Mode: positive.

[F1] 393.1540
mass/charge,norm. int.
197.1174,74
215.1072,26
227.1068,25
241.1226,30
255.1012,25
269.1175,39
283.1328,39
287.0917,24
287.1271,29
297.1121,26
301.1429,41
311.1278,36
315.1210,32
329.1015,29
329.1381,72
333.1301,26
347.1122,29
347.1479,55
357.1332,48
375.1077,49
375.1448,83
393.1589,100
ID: Not annotated. It comes off at 12.5 min.

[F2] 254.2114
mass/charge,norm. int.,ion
69.0700,29,C5H9+
86.0600,1,
101.0598,40,C5H9O2+
116.0706,2,C5H10NO2+
118.0863,48,C5H12NO2+
130.0863,5,C6H12NO2+
184.1333,9,C10H18NO2+ loss of C5H10
186.1490,43,C10H20NO2+ loss of C5H8
194.0812,5,
194.0897,1,
194.1177,2,
196.0967,1,
208.0966,1,
208.1332,1,
222.0752,3,
222.1124,3,
236.0916,2,
236.1268,4,
236.1647,4,
237.1122,2,
237.1485,2,
254.2115,100,C15H28NO2+ (precursor)
ID: Ion formula C15H28NO2+; adduct and structure open. Estimated probability 1.00. It comes off at 12.5 min.

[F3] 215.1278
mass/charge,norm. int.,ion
95.0855,10,C7H11+
97.0648,13,C6H9O+
109.0649,5,C7H9O+
109.1012,9,C8H13+
111.0805,11,C7H11O+
113.0961,17,C7H13O+
119.0856,10,C9H11+ loss of C2H8O4
123.0805,10,C8H11O+ loss of C3H8O3
127.1118,18,C8H15O+ loss of C3H4O3
137.0597,6,C8H9O2+ loss of C3H10O2
137.0962,14,C9H13O+ loss of C2H6O3
139.0754,12,C8H11O2+ loss of C3H8O2
155.0703,6,C8H11O3+ loss of C3H8O
155.1067,100,C9H15O2+ loss of C2H4O2
157.0860,11,C8H13O3+ loss of C3H6O
161.0962,8,C11H13O+ loss of 3 H2O
165.0911,11,C10H13O2+ loss of CH6O2
169.0861,6,C9H13O3+ loss of C2H6O
169.1051,6,
179.1067,8,C11H15O2+ loss of 2 H2O
197.1173,9,C11H17O3+ loss of H2O
198.1206,5,
ID: Ion formula C11H19O4+; adduct and structure open. Class: Keto acids and derivatives. Estimated probability 1.00. It comes off at 12.6 min.

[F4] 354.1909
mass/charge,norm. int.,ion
80.0495,8,C5H6N+
88.0394,17,C3H6NO2+
95.0856,14,C7H11+
102.0550,3,C4H8NO2+
140.0707,6,C7H10NO2+
155.1068,6,C9H15O2+
157.1013,3,C12H13+
161.0962,5,C11H13O+
166.0864,6,C9H12NO2+
175.1119,8,C12H15O+
202.1227,14,C13H16NO+
203.1068,9,C13H15O2+
205.1224,6,C13H17O2+
206.1178,3,C12H16NO2+
207.1381,5,C13H19O2+
230.1177,6,
234.1490,12,C14H20NO2+
235.1331,3,C14H19O3+
262.1440,15,C15H20NO3+ loss of C3H8O3
294.1702,57,C16H24NO4+ loss of C2H4O2
322.1650,6,C17H24NO5+ loss of CH4O
354.1912,100,C18H28NO6+ (precursor)
ID: C18H28NO6+; most likely C18H27NO6 as [M+H]+. No structure assigned. Estimated probability 0.97. It comes off at 12.6 min.
Structure candidates for C18H27NO6 [M+H]+, most likely first: COC(=O)CC1C(C(C)=CC=CC(C)C(=O)OC)CNC1C(=O)OC (in silico), p=0.14; other, p=0.86

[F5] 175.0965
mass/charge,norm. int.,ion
69.0700,49,C5H9+
79.0543,5,C6H7+ loss of C2H8O4
87.0805,5,C5H11O+ loss of C3H4O3
97.0649,23,C6H9O+ loss of C2H6O3
111.0805,63,C7H11O+ loss of CH2O2 + H2O
115.0754,3,
125.0598,12,C7H9O2+ loss of CH6O2
129.0910,24,C7H13O2+ loss of CH2O2
143.0704,100,C7H11O3+ loss of CH4O
157.0860,8,C8H13O3+ loss of H2O
175.0965,17,C8H15O4+ (precursor)
ID: Ion formula C8H15O4+; adduct and structure open. Estimated probability 1.00. It comes off at 12.6 min.

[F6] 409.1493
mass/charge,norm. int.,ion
241.1225,32,C16H17O2+
243.1015,35,C15H15O3+
257.1171,36,C16H17O3+
267.1021,31,C17H15O3+
285.1125,49,C17H17O4+
299.1281,43,C18H19O4+
303.1224,39,C17H19O5+
313.1073,38,C18H17O5+ loss of C2H8O4
317.1371,43,
327.1232,43,C19H19O5+ loss of CH6O4
327.1591,35,
331.1168,51,
345.1335,80,C19H21O6+ loss of CH2O2 + H2O
345.1690,33,
349.1292,33,C18H21O7+ loss of C2H4O2
363.1060,28,
363.1423,57,
373.1283,70,C20H21O7+ loss of 2 H2O
373.1637,35,
377.1257,28,
391.1391,97,C20H23O8+ loss of H2O
409.1512,100,C20H25O9+ (precursor)
ID: C20H25O9+; most likely C20H24O9 as [M+H]+. No structure assigned. Estimated probability 0.85. It comes off at 12.6 min.

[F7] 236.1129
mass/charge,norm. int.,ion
57.0338,3,
87.0442,4,C4H7O2+
115.0390,31,C5H7O3+
117.0546,4,
120.0809,2,
137.0296,2,
148.0397,2,
148.0758,2,
159.0653,100,C7H11O4+ loss of C2H7NO2
176.0708,6,
176.1074,2,
187.0603,3,
190.0863,4,
190.1229,3,
194.1180,2,
201.1124,3,
204.0656,7,
204.1021,3,
208.0963,5,
216.8000,4,
218.0810,8,
218.1170,6,
ID: Ion formula C9H18NO6+; adduct and structure open. Estimated probability 0.99. It comes off at 12.6 min.
Structure candidates for C9H14O6 [M+NH4]+, most likely first: triacetin, CC(=O)OCC(COC(C)=O)OC(C)=O, p=0.32; other, p=0.68

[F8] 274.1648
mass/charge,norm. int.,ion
101.0598,22,C5H9O2+
109.0649,11,C7H9O+
111.0441,20,C6H7O2+
111.0805,28,C7H11O+
113.0597,33,C6H9O2+
114.0915,3,
123.1170,3,
147.1168,7,C11H15+
151.1117,9,C10H15O+
165.1276,5,C11H17O+
169.1223,10,C10H17O2+
175.1119,13,C12H15O+ loss of CH9NO4
183.1018,4,C10H15O3+ loss of C3H9NO2
183.1381,7,C11H19O2+ loss of C2H5NO3
189.0912,7,C12H13O2+ loss of CH11NO3
193.1225,63,C12H17O2+ loss of CH7NO3
203.1068,11,C13H15O2+ loss of H9NO3
211.1330,36,C12H19O3+ loss of CH5NO2
221.1174,48,C13H17O3+ loss of 2 H2O + NH3
239.1280,100,C13H19O4+ loss of H2O + NH3
257.1385,38,C13H21O5+ loss of NH3
274.1650,17,C13H24NO5+ (precursor)
ID: C13H24NO5+; most likely C13H20O5 as [M+NH4]+. No structure assigned. Estimated probability 0.99. It comes off at 12.6 min.
Structure candidates for C13H20O5 [M+NH4]+, most likely first: CC1CC(C)(C2OC(=O)C(C)C(O)C2C)OC1=O, p=0.37; CC(=O)C1(C)CC2(O)CC(C)(C(C)=O)OC2(C)O1, p=0.08; other, p=0.55

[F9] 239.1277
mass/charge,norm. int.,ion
109.0648,15,C7H9O+
111.0441,49,C6H7O2+
111.0804,24,C7H11O+
113.0597,33,C6H9O2+
119.0856,21,C9H11+
123.0803,15,C8H11O+
133.1012,18,C10H13+
147.1168,19,C11H15+ loss of C2H4O4
151.0754,20,C9H11O2+ loss of C4H8O2
151.1117,21,C10H15O+ loss of C3H4O3
161.0597,15,C10H9O2+ loss of C3H10O2
161.0961,27,C11H13O+ loss of C2H6O3
163.0325,22,
175.1118,54,C12H15O+ loss of CH2O2 + H2O
179.0702,26,C10H11O3+ loss of C3H8O
179.1066,26,C11H15O2+ loss of C2H4O2
189.0912,16,C12H13O2+ loss of CH6O2
193.0861,21,C11H13O3+ loss of C2H6O
193.1224,100,C12H17O2+ loss of CH2O2
203.1066,32,C13H15O2+ loss of 2 H2O
221.1173,87,C13H17O3+ loss of H2O
239.1276,66,C13H19O4+ (precursor)
ID: Ion formula C13H19O4+; adduct and structure open. Estimated probability 1.00. It comes off at 12.6 min.

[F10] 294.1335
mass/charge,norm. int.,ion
69.0336,5,C4H5O+
87.0441,6,C4H7O2+
138.0913,5,C8H12NO+
139.0392,4,C7H7O3+
150.0915,22,C9H12NO+
155.0704,4,C8H11O3+
173.0811,4,C8H13O4+
188.1068,3,C12H14NO+
191.0915,3,C8H15O5+
202.1228,6,C13H16NO+ loss of C2H4O4
220.0964,4,C12H14NO3+ loss of C3H6O2
230.1168,5,C14H16NO2+ loss of CH2O2 + H2O
234.0760,3,C12H12NO4+ loss of C3H8O
234.1118,6,C13H16NO3+ loss of C2H4O2
248.1277,8,C14H18NO3+ loss of CH2O2
258.1125,24,C15H16NO3+ loss of 2 H2O
262.0706,4,
262.1071,6,C14H16NO4+ loss of CH4O
276.0862,4,
276.1230,56,C15H18NO4+ loss of H2O
276.1582,4,
294.1336,100,C15H20NO5+ (precursor)
ID: Ion formula C15H20NO5+; adduct and structure open. Estimated probability 1.00. It comes off at 12.7 min.

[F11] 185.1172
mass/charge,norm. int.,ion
69.0701,15,C5H9+
79.0543,13,C6H7+
81.0700,15,C6H9+
83.0856,13,C6H11+
93.0700,17,C7H9+ loss of C3H8O3
97.0649,15,C6H9O+ loss of C4H8O2
97.1013,12,C7H13+ loss of C3H4O3
107.0856,57,C8H11+ loss of C2H6O3
109.0649,16,C7H9O+ loss of C3H8O2
111.0441,16,C6H7O2+ loss of C4H10O
111.0805,11,C7H11O+ loss of C3H6O2
121.1013,56,C9H13+ loss of CH2O2 + H2O
125.0598,35,C7H9O2+ loss of C3H8O
125.0962,39,C8H13O+ loss of C2H4O2
131.0857,12,C10H11+ loss of 3 H2O
139.0755,15,C8H11O2+ loss of C2H6O
139.1119,47,C9H15O+ loss of CH2O2
149.0963,85,C10H13O+ loss of 2 H2O
153.0548,28,
167.0705,11,
167.1068,100,C10H15O2+ loss of H2O
185.1171,17,C10H17O3+ (precursor)
ID: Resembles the [M+H]+ spectrum of Loliolide (CC1(C)CC(O)CC2(C)OC(=O)C=C12, m/z 197.1172); the precursor differs by -C. Formula C10H16O3, [M+H]+. The scaffold is a hypothesis. It comes off at 12.7 min.

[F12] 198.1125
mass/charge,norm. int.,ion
124.0758,100,C7H10NO+ loss of C3H6O2
138.0915,20,C8H12NO+ loss of C2H4O2
166.0864,17,C9H12NO2+ loss of CH4O
180.1018,2,
180.1102,2,
198.1126,82,C10H16NO3+ (precursor)
ID: C10H16NO3+; most likely C10H15NO3 as [M+H]+. No structure assigned. Estimated probability 0.73. It comes off at 12.7 min.

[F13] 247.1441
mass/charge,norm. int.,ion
148.1120,2,
159.0806,3,
159.1169,5,C12H15+ loss of C2H4N2O2
173.0962,3,
174.0915,10,C11H12NO+ loss of C3H7NO
174.1279,8,C12H16N+ loss of C2H3NO2
176.1071,5,C11H14NO+ loss of C3H5NO
187.0755,4,C12H11O2+ loss of C2H8N2
187.1117,5,C13H15O+ loss of CH4N2O
200.0945,3,
201.0784,2,
201.0910,3,
201.1278,3,
202.1227,99,C13H16NO+ loss of CH3NO
204.1386,3,
212.1071,8,C14H14NO+ loss of H2O + NH3
218.1053,3,
219.1019,3,
229.0862,2,
229.1338,4,C14H17N2O+ loss of H2O
230.1178,31,C14H16NO2+ loss of NH3
247.1444,100,C14H19N2O2+ (precursor)
ID: Ion formula C14H19N2O2+; adduct and structure open. Estimated probability 1.00. It comes off at 12.7 min.

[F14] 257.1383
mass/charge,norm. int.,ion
101.0598,49,C5H9O2+
109.0649,15,C7H9O+
111.0442,42,C6H7O2+
111.0805,55,C7H11O+
113.0597,71,C6H9O2+
137.0596,16,C8H9O2+
147.1170,23,C11H15+
151.1119,36,C10H15O+
161.0965,13,C11H13O+ loss of C2H8O4
165.0549,17,
175.1120,41,C12H15O+ loss of CH6O4
179.0704,21,C10H11O3+ loss of C3H10O2
179.1068,15,C11H15O2+ loss of C2H6O3
183.1019,18,C10H15O3+ loss of C3H6O2
193.1225,100,C12H17O2+ loss of CH2O2 + H2O
197.0812,19,C10H13O4+ loss of C3H8O
197.1009,19,
203.1070,24,C13H15O2+ loss of 3 H2O
211.1331,47,C12H19O3+ loss of CH2O2
221.1174,78,C13H17O3+ loss of 2 H2O
225.0759,60,
239.1279,67,C13H19O4+ loss of H2O
ID: Ion formula C13H21O5+; adduct and structure open. Estimated probability 0.99. It comes off at 12.7 min.

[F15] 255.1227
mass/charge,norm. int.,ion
123.0805,11,C8H11O+
135.0805,22,C9H11O+
149.0963,22,C10H13O+
153.0911,57,C9H13O2+
159.0805,11,C11H11O+ loss of C2H8O4
163.0755,17,C10H11O2+ loss of C3H8O3
163.1118,12,C11H15O+ loss of C2H4O4
167.0705,11,C9H11O3+ loss of C4H8O2
167.1068,12,C10H15O2+ loss of C3H4O3
177.0549,13,C10H9O3+ loss of C3H10O2
177.0911,44,C11H13O2+ loss of C2H6O3
179.1067,13,C11H15O2+ loss of C2H4O3
181.0860,16,C10H13O3+ loss of C3H6O2
191.1066,28,C12H15O2+ loss of CH2O2 + H2O
195.0657,14,C10H11O4+ loss of C3H8O
195.1016,41,C11H15O3+ loss of C2H4O2
205.0861,20,C12H13O3+ loss of CH6O2
209.1175,30,C12H17O3+ loss of CH2O2
219.1018,24,C13H15O3+ loss of 2 H2O
223.0967,34,C12H15O4+ loss of CH4O
237.1125,43,C13H17O4+ loss of H2O
255.1228,100,C13H19O5+ (precursor)
ID: Ion formula C13H19O5+; adduct and structure open. Estimated probability 1.00. It comes off at 12.7 min.

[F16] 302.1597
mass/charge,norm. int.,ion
111.0440,7,C6H7O2+
153.0548,3,
161.0959,5,C11H13O+
167.0704,3,
171.0805,3,
175.0755,14,C11H11O2+
179.1068,4,
189.0912,17,C12H13O2+
193.0861,29,C11H13O3+
207.1018,27,C12H15O3+ loss of C2H9NO3
210.0758,3,
217.0860,8,C13H13O3+ loss of CH11NO3
221.1177,4,
225.1124,15,C12H17O4+ loss of C2H7NO2
235.0967,100,C13H15O4+ loss of CH9NO2
239.1280,4,C13H19O4+ loss of CH5NO2
249.1126,5,C14H17O4+ loss of 2 H2O + NH3
253.1073,88,C13H17O5+ loss of CH7NO
267.1224,12,C14H19O5+ loss of H2O + NH3
270.0977,4,
274.1078,3,
285.1336,17,C14H21O6+ loss of NH3
ID: C14H24NO6+; most likely C14H20O6 as [M+NH4]+. No structure assigned. Estimated probability 0.99. It comes off at 12.7 min.

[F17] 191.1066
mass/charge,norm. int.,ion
57.0702,4,C4H9+
59.0494,14,C3H7O+
93.0699,3,C7H9+ loss of C5H6O2
105.0699,5,C8H9+ loss of C4H6O2
107.0857,4,C8H11+ loss of C4H4O2
117.0699,4,C9H9+ loss of C3H6O2
119.0856,5,C9H11+ loss of C3H4O2
121.0648,4,C8H9O+ loss of C4H6O
121.1012,6,C9H13+ loss of C3H2O2
123.0917,6,
131.0856,9,C10H11+ loss of C2H4O2
135.0805,6,C9H11O+ loss of C3H4O
135.1168,5,C10H15+ loss of C2O2
145.0650,5,C10H9O+ loss of C2H6O
145.1012,20,C11H13+ loss of CH2O2
149.0234,5,
149.0963,7,C10H13O+ loss of C2H2O
163.0753,6,C10H11O2+ loss of C2H4
163.1118,10,C11H15O+ loss of CO
173.0599,5,
173.0962,13,C12H13O+ loss of H2O
191.1068,100,C12H15O2+ (precursor)
ID: Ion formula C12H15O2+; adduct and structure open. Estimated probability 1.00. It comes off at 12.7 min.

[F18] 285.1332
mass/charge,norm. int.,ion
111.0441,17,C6H7O2+
147.0805,13,C10H11O+
161.0963,16,C11H13O+
165.0910,20,C10H13O2+
175.0755,33,C11H11O2+
179.0702,13,C10H11O3+
179.1067,17,C11H15O2+
189.0910,39,C12H13O2+ loss of C2H8O4
193.0860,49,C11H13O3+ loss of C3H8O3
207.0653,56,C11H11O4+ loss of C3H10O2
207.1017,53,C12H15O3+ loss of C2H6O3
217.0860,15,C13H13O3+ loss of CH8O3
221.1175,22,C13H17O3+ loss of CH2O2 + H2O
225.0770,12,
225.1123,27,C12H17O4+ loss of C2H4O2
235.0966,100,C13H15O4+ loss of CH6O2
239.0915,12,C12H15O5+ loss of C2H6O
239.1280,15,C13H19O4+ loss of CH2O2
249.1124,16,C14H17O4+ loss of 2 H2O
253.1073,47,C13H17O5+ loss of CH4O
267.1227,26,C14H19O5+ loss of H2O
285.1307,14,C14H21O6+ (precursor)
ID: Ion formula C14H21O6+; adduct and structure open. Estimated probability 1.00. It comes off at 12.7 min.

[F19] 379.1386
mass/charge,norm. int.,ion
213.0909,26,C14H13O2+
227.1067,29,C15H15O2+
229.1225,24,C15H17O2+
231.1018,23,C14H15O3+
241.1220,25,C16H17O2+
245.1171,21,C15H17O3+
255.1018,31,C16H15O3+
269.1176,34,C17H17O3+
273.1116,35,C16H17O4+
287.1273,40,C17H19O4+ loss of C2H4O4
297.1125,28,C18H17O4+ loss of CH6O4
297.1486,21,
301.1062,38,
315.1226,68,C18H19O5+ loss of CH2O2 + H2O
315.1580,30,
319.1179,23,C17H19O6+ loss of C2H4O2
333.1327,78,C18H21O6+ loss of CH2O2
343.1173,32,C19H19O6+ loss of 2 H2O
343.1532,33,
361.1287,76,C19H21O7+ loss of H2O
361.1651,52,
379.1401,100,C19H23O8+ (precursor)
ID: C19H23O8+; most likely C19H22O8 as [M+H]+. No structure assigned. Estimated probability 0.71. It comes off at 12.7 min.

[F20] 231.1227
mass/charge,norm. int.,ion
83.0856,14,C6H11+
107.0855,23,C8H11+
109.1012,12,C8H13+
111.0441,100,C6H7O2+
111.0804,37,C7H11O+
113.0597,11,C6H9O2+
125.0961,46,C8H13O+
135.0804,58,C9H11O+ loss of C2H8O4
139.0390,11,
143.0703,16,C7H11O3+ loss of C4H8O2
143.1068,24,C8H15O2+ loss of C3H4O3
153.0910,56,C9H13O2+ loss of C2H6O3
161.0809,17,C7H13O4+ loss of C4H6O
163.0754,48,C10H11O2+ loss of CH8O3
171.0652,22,C8H11O4+ loss of C3H8O
171.1015,32,C9H15O3+ loss of C2H4O2
181.0859,20,C10H13O3+ loss of CH6O2
185.0962,12,
195.1016,21,C11H15O3+ loss of 2 H2O
199.0965,85,C10H15O4+ loss of CH4O
203.1067,13,
213.1121,11,C11H17O4+ loss of H2O
ID: C11H19O5+; most likely C11H18O5 as [M+H]+. No structure assigned. Estimated probability 0.87. It comes off at 12.8 min.

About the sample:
Source given for the study: environmental samples
Study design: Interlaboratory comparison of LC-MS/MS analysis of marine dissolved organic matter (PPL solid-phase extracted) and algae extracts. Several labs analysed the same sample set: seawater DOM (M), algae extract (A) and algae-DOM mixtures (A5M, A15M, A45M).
Extract: PPL solid-phase extraction
Material: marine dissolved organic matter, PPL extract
Method: laboratory 24
Title: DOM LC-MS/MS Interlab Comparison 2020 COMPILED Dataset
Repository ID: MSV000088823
